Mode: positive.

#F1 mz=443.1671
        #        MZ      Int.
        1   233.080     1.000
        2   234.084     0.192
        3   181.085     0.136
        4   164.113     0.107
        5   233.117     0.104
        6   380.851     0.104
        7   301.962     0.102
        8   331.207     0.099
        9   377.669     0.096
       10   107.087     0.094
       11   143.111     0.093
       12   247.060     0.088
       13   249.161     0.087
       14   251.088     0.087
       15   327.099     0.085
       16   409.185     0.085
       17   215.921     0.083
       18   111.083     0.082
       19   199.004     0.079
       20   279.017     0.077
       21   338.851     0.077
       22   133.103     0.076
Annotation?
Composition C22H28NaO8+; not identified further. tR 246 s.
Peaks:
m/z 251.088 C11H16NaO5+
m/z 247.060 C13H11O5+
m/z 233.117 C14H17O3+
m/z 181.085 C10H13O3+

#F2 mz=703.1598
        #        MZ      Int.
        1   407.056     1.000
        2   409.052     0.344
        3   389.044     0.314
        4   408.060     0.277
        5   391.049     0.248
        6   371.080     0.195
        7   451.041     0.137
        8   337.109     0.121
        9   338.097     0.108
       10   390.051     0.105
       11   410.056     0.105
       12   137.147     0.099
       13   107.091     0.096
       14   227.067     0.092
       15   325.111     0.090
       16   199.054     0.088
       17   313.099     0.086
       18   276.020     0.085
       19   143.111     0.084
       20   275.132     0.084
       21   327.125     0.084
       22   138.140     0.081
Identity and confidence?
Formula only (level 4): ion C28H32FN2O18+; adduct uncertain. tR 390 s.
Peaks:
m/z 451.041 C18H12FN2O11+
m/z 327.125 C16H20FO6+
m/z 276.020 C5H10NO12+

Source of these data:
Sample origin: Mus musculus
MS platform: maXis
Preparation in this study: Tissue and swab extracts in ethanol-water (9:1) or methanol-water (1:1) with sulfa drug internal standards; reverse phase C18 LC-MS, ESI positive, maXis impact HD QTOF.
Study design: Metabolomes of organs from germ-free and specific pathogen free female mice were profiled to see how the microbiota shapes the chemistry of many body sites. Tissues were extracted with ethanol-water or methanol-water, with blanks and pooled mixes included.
Genotype: germ free
Sex: female
Method: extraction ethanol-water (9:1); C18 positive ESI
Health: healthy
Extract: ethanol-water (9:1)
Data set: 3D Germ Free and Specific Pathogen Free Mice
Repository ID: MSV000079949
